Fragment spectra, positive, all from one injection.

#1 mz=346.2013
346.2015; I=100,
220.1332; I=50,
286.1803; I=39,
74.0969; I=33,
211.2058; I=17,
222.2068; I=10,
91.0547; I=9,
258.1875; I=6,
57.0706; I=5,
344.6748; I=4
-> The ion is C20H28NO4+. Confidence 0.99. tR 8.3 min.
Assigned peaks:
- 57.0706: C4H9+
- 74.0969: C4H12N+
- 91.0547: C7H7+
- 220.1332: C13H18NO2+
- 286.1803: C18H24NO2+
- 346.2015: C20H28NO4+ precursor

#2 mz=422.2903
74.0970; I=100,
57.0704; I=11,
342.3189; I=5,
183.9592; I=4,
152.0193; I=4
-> The ion is C24H40NO5+. Confidence 0.94. tR 8.7 min.
Assigned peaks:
- 57.0704: C4H9+
- 74.0970: C4H12N+

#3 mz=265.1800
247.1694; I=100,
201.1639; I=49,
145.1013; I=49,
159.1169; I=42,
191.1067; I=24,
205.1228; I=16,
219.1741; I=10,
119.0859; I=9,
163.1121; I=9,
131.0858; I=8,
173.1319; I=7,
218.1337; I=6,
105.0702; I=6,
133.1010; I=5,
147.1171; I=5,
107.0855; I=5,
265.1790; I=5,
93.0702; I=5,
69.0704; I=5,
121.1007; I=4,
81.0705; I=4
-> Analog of parthenolide (C=C1C(=O)OC2C1CCC(C)=CCCC1(C)OC21); mass difference +16.0313, +CH4. That gives C16H24O3 ([M+H]+). The link is tentative. tR 8.9 min.
Assigned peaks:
- 69.0704: C5H9+
- 81.0705: C6H9+
- 93.0702: C7H9+
- 105.0702: C8H9+
- 107.0855: C8H11+
- 119.0859: C9H11+
- 121.1007: C9H13+
- 131.0858: C10H11+
- 133.1010: C10H13+
- 145.1013: C11H13+
- 147.1171: C11H15+
- 159.1169: C12H15+
- 163.1121: C11H15O+
- 191.1067: C12H15O2+
- 201.1639: C15H21+
- 205.1228: C13H17O2+
- 219.1741: C15H23O+
- 247.1694: C16H23O2+
- 265.1790: C16H25O3+ precursor

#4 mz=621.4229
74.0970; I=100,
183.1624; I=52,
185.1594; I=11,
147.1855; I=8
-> Unassigned. tR 8.9 min.

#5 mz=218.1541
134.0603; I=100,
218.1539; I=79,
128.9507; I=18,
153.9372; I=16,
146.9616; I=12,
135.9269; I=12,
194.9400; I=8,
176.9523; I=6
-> C14H20NO+; most likely C14H19NO as [M+H]+. No structure assigned. Confidence 0.95. tR 8.5 min.
Possible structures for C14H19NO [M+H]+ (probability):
- 1-(3-methylbut-2-enyl)-3,4-dihydro-2H-quinolin-6-ol, CC(C)=CCN1CCCc2cc(O)ccc21, p=0.13
- none of these, p=0.87
Assigned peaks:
- 134.0603: C8H8NO+
- 218.1539: C14H20NO+ precursor

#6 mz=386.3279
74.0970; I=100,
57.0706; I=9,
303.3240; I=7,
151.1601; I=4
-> The ion is C22H44NO4+. Confidence 0.94. tR 8.9 min.
Assigned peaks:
- 57.0706: C4H9+
- 74.0970: C4H12N+

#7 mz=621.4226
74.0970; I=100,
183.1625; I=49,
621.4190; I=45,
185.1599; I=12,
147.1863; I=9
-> Unassigned. tR 8.4 min.

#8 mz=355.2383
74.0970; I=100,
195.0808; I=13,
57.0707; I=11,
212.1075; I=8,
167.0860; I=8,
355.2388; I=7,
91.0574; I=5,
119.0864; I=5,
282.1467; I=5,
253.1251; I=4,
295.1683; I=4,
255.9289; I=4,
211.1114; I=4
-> The ion is C22H31N2O2+. Confidence 0.98. tR 8.4 min.
Assigned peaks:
- 57.0707: C4H9+
- 74.0970: C4H12N+
- 119.0864: C9H11+
- 167.0860: C13H11+
- 195.0808: C14H11O+
- 211.1114: C15H15O+
- 212.1075: C14H14NO+
- 355.2388: C22H31N2O2+ precursor

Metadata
Source given for the study: environmental samples
MS platform: Q Exactive HF
Preparation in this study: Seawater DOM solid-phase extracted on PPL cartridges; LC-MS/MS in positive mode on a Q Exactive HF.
Material: seawater dissolved organic matter
Setting: incubation experiment E1
Extract: PPL solid-phase extraction
Method: LC-MS/MS positive mode, Q Exactive HF
Project: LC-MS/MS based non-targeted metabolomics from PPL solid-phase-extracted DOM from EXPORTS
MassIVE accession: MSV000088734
